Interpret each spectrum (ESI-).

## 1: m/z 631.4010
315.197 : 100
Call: The ion is C40H55O6-. Energy setting: 27.5.
Peaks: 315.197 C20H27O3-

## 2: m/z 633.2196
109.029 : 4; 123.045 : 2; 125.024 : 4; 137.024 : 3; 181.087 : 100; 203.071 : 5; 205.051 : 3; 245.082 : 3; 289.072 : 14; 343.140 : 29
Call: The ion is C31H37O14-. Energy setting: 27.5.
Peaks: 343.140 C16H23O8- | 289.072 C15H13O6- | 203.071 C12H11O3- | 181.087 C10H13O3- | 109.029 C6H5O2-

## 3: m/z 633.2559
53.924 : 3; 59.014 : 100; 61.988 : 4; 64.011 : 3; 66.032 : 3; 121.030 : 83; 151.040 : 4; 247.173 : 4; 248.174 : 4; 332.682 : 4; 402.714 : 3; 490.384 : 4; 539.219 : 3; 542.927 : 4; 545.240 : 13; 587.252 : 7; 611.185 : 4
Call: The ion is C32H41O13-. Likely class: Prenol lipids. Energy setting: 27.5.
Peaks: 545.240 C29H37O10- (loss of C3H4O3) | 121.030 C7H5O2- | 59.014 C2H3O2-

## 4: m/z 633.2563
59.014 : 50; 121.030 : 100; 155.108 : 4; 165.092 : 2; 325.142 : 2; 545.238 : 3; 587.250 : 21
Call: The ion is C32H41O13-. Likely class: Prenol lipids. Energy setting: 27.5.
Peaks: 587.250 C31H39O11- (loss of CH2O2) | 121.030 C7H5O2- | 59.014 C2H3O2-

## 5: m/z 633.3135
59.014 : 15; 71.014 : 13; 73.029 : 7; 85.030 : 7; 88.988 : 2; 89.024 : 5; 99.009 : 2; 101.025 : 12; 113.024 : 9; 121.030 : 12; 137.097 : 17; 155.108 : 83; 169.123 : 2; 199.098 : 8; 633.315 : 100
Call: Tentative composition C30H49O14-. Energy setting: 27.5.
Peaks: 633.315 C30H49O14- precursor | 199.098 C10H15O4- | 155.108 C9H15O2- | 137.097 C9H13O- | 121.030 C7H5O2- | 113.024 C5H5O3- | 101.025 C4H5O3- | 89.024 C3H5O3- | 85.030 C4H5O2- | 73.029 C3H5O2- | 71.014 C3H3O2- | 59.014 C2H3O2-

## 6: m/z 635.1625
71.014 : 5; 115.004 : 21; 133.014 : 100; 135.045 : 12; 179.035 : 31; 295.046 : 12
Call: C29H31O16-; most likely C29H32O16 as [M-H]-. No structure assigned. Energy setting: 27.5.
Peaks: 295.046 C13H11O8- | 179.035 C9H7O4- | 135.045 C8H7O2- | 133.014 C4H5O5- | 115.004 C4H3O4- | 71.014 C3H3O2-

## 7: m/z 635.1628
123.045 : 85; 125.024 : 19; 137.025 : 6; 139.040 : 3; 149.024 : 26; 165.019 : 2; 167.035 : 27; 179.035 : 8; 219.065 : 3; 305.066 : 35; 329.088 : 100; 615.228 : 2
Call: The ion is C29H31O16-. Energy setting: 27.5.
Peaks: 329.088 C14H17O9- | 305.066 C15H13O7- | 179.035 C9H7O4- | 167.035 C8H7O4- | 149.024 C8H5O3- | 137.025 C7H5O3- | 125.024 C6H5O3- | 123.045 C7H7O2-

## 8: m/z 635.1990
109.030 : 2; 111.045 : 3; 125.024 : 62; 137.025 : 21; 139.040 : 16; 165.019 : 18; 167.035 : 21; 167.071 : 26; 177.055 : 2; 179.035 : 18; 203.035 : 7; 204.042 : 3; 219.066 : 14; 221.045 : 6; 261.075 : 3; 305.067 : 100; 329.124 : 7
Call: Tentative composition C30H35O15-. Energy setting: 27.5.
Peaks: 329.124 C15H21O8- | 305.067 C15H13O7- | 221.045 C11H9O5- | 219.066 C12H11O4- | 203.035 C11H7O4- | 179.035 C9H7O4- | 167.071 C9H11O3- | 167.035 C8H7O4- | 165.019 C8H5O4- | 139.040 C7H7O3- | 137.025 C7H5O3- | 125.024 C6H5O3-

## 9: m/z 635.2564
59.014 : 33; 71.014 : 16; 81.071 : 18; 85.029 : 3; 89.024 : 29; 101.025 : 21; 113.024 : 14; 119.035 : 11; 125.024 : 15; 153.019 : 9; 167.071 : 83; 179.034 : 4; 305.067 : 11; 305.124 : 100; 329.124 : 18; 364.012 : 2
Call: Tentative composition C28H43O16-. Energy setting: 27.5.
Peaks: 329.124 C15H21O8- | 305.124 C13H21O8- | 305.067 C15H13O7- | 167.071 C9H11O3- | 153.019 C7H5O4- | 125.024 C6H5O3- | 119.035 C4H7O4- | 113.024 C5H5O3- | 101.025 C4H5O3- | 89.024 C3H5O3- | 81.071 C6H9- | 71.014 C3H3O2- | 59.014 C2H3O2-

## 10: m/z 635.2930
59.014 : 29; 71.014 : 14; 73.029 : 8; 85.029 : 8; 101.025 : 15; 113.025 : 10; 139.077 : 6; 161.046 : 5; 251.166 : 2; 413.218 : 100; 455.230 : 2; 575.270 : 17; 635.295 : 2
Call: C29H47O15-; most likely C27H44O13 as [M+CH3COO]-. No structure assigned. Likely class: Prenol lipids. Energy setting: 27.5.
Peaks: 635.295 C29H47O15- precursor | 575.270 C27H43O13- (loss of C2H4O2) | 413.218 C21H33O8- | 161.046 C6H9O5- | 139.077 C8H11O2- | 113.025 C5H5O3- | 101.025 C4H5O3- | 85.029 C4H5O2- | 73.029 C3H5O2- | 71.014 C3H3O2- | 59.014 C2H3O2-

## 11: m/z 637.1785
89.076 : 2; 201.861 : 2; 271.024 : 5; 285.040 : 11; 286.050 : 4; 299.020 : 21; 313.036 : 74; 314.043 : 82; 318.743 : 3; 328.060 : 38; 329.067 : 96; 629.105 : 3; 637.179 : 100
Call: C29H33O16-; most likely C29H34O16 as [M-H]-. No structure assigned. Likely class: Flavonoids. Energy setting: 27.5.
Peaks: 637.179 C29H33O16- precursor | 329.067 C17H13O7- | 328.060 C17H12O7-• | 314.043 C16H10O7-• | 313.036 C16H9O7- | 285.040 C15H9O6-

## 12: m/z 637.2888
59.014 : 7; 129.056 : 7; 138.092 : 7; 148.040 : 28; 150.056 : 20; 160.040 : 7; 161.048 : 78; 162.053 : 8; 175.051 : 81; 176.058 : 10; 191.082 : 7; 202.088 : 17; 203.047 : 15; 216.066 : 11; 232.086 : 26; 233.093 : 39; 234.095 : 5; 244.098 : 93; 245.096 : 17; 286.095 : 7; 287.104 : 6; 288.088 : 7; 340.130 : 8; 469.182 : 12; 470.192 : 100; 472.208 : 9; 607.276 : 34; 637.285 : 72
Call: C32H36F3N8O3- fits the precursor and fragments; [M-H]- of C32H37F3N8O3. Structure not assigned. Energy setting: 27.5.
Peaks: 637.285 C32H36F3N8O3- precursor | 607.276 C31H34F3N8O2- (loss of CH2O) | 469.182 C23H23F2N6O3- (loss of C9H13FN2) | 286.095 C13H12N5O3- | 232.086 C7H11FN5O3- | 203.047 C10H7N2O3- | 191.082 C10H11N2O2- | 176.058 C7H6N5O- | 175.051 C9H7N2O2- | 161.048 C4H6FN4O2- | 160.040 C9H6NO2- | 150.056 C8H8NO2- | 148.040 C8H6NO2- | 138.092 C8H12NO- | 129.056 C6H9O3- | 59.014 C2H3O2-

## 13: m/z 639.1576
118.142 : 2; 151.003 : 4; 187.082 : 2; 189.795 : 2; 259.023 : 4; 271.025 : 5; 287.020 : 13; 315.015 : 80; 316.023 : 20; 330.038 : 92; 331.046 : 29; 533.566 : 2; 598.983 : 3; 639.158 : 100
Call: C28H31O17-; most likely C28H32O17 as [M-H]-. No structure assigned. Likely class: Flavonoids. Energy setting: 27.5.
Peaks: 639.158 C28H31O17- precursor | 331.046 C16H11O8- | 330.038 C16H10O8-• | 316.023 C15H8O8-•

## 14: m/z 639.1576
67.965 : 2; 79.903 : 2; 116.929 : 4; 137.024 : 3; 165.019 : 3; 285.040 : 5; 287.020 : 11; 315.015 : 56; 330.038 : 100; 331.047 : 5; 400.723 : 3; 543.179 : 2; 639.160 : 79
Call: C28H31O17-; most likely C28H32O17 as [M-H]-. No structure assigned. Likely class: Flavonoids. Energy setting: 27.5.
Possible structures for C28H32O17 [M-H]- (probability): COc1cc(O)c2c(=O)c(OC3OC(CO)C(O)C(O)C3OC3OC(C)C(O)C(O)C3O)c(-c3cc(O)c(O)c(O)c3)oc2c1 (in silico): 12% | other: 88%
Peaks: 639.160 C28H31O17- precursor | 331.047 C16H11O8- | 330.038 C16H10O8-• | 285.040 C15H9O6-

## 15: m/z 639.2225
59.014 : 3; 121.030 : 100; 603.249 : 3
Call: No confident match or formula. Energy setting: 27.5.

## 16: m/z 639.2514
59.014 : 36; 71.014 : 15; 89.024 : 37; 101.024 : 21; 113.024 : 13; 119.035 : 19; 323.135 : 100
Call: Tentative composition C27H43O17-. Energy setting: 27.5.
Peaks: 323.135 C13H23O9- | 119.035 C4H7O4- | 113.024 C5H5O3- | 101.024 C4H5O3- | 89.024 C3H5O3- | 71.014 C3H3O2- | 59.014 C2H3O2-

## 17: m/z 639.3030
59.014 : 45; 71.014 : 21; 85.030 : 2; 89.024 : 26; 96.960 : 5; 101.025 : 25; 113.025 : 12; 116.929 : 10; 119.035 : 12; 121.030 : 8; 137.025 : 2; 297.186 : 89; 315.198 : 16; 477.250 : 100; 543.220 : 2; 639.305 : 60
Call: C32H47O13-; most likely C32H48O13 as [M-H]-. No structure assigned. Likely class: Prenol lipids. Energy setting: 27.5.
Peaks: 639.305 C32H47O13- precursor | 477.250 C26H37O8- (loss of C6H10O5) | 315.198 C20H27O3- | 297.186 C20H25O2- | 121.030 C7H5O2- | 119.035 C4H7O4- | 113.025 C5H5O3- | 101.025 C4H5O3- | 89.024 C3H5O3- | 71.014 C3H3O2- | 59.014 C2H3O2-

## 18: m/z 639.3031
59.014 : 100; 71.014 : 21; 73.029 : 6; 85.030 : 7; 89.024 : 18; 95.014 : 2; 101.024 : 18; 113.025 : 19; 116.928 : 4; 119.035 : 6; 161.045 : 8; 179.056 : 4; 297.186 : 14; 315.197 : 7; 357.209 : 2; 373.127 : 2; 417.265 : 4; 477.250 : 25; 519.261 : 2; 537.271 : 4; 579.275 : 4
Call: C32H47O13-; most likely C32H48O13 as [M-H]-. No structure assigned. Likely class: Prenol lipids. Energy setting: 27.5.
Peaks: 537.271 C28H41O10- (loss of C4H6O3) | 477.250 C26H37O8- (loss of C6H10O5) | 315.197 C20H27O3- | 297.186 C20H25O2- | 179.056 C6H11O6- | 161.045 C6H9O5- | 119.035 C4H7O4- | 113.025 C5H5O3- | 101.024 C4H5O3- | 89.024 C3H5O3- | 85.030 C4H5O2- | 73.029 C3H5O2- | 71.014 C3H3O2- | 59.014 C2H3O2-

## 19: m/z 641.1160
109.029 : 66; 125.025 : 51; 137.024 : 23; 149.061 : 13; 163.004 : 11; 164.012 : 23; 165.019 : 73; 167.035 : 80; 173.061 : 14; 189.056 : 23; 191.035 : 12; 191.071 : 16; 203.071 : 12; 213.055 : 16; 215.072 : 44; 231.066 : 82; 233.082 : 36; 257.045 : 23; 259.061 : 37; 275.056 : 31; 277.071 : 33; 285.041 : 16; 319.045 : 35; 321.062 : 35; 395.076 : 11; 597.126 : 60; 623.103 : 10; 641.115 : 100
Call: Tentative composition C30H25O16-. Energy setting: 27.5.
Peaks: 641.115 C30H25O16- precursor | 597.126 C29H25O14- (loss of CO2) | 321.062 C15H13O8- | 285.041 C15H9O6- | 277.071 C14H13O6- | 275.056 C14H11O6- | 259.061 C14H11O5- | 257.045 C14H9O5- | 233.082 C13H13O4- | 231.066 C13H11O4- | 215.072 C13H11O3- | 213.055 C13H9O3- | 203.071 C12H11O3- | 191.071 C11H11O3- | 191.035 C10H7O4- | 189.056 C11H9O3- | 173.061 C11H9O2- | 167.035 C8H7O4- | 165.019 C8H5O4- | 149.061 C9H9O2- | 137.024 C7H5O3- | 125.025 C6H5O3- | 109.029 C6H5O2-

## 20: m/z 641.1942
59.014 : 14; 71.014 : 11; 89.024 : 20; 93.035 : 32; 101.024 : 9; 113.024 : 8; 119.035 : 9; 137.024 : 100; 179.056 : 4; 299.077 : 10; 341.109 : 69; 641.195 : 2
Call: Tentative composition C25H37O19-. Energy setting: 27.5.
Peaks: 641.195 C25H37O19- precursor | 341.109 C12H21O11- | 299.077 C13H15O8- | 179.056 C6H11O6- | 137.024 C7H5O3- | 119.035 C4H7O4- | 113.024 C5H5O3- | 101.024 C4H5O3- | 93.035 C6H5O- | 89.024 C3H5O3- | 71.014 C3H3O2- | 59.014 C2H3O2-

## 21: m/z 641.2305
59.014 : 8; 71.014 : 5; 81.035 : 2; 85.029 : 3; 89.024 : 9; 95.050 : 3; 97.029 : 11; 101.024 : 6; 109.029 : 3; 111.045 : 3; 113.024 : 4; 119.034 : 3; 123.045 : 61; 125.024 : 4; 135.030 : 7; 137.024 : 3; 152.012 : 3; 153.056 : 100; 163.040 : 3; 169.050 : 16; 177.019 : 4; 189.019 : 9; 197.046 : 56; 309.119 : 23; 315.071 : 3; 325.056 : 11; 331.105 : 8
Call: Level 4: C25H40O16 | [M+HCOO]-. Energy setting: 27.5.
Peaks: 331.105 C14H19O9- | 325.056 C14H13O9- | 309.119 C12H21O9- | 197.046 C9H9O5- | 169.050 C8H9O4- | 153.056 C8H9O3- | 135.030 C4H7O5- | 125.024 C6H5O3- | 123.045 C7H7O2- | 113.024 C5H5O3- | 101.024 C4H5O3- | 97.029 C5H5O2- | 89.024 C3H5O3- | 71.014 C3H3O2- | 59.014 C2H3O2-

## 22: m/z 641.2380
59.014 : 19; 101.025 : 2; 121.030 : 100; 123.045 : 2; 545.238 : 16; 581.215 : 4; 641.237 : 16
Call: C31H42ClO12-; most likely C31H42O12 as [M+Cl]-. No structure assigned. Likely class: Prenol lipids. Energy setting: 27.5.
Peaks: 641.237 C31H42ClO12- precursor | 121.030 C7H5O2- | 59.014 C2H3O2-

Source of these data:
Species named by the depositors: Taxus wallichiana var. chinensis
Acquired on: Q Exactive
Title: Reference metabolome of Taxus wallichiana var. chinensis, several tissues, redundant spectra removed
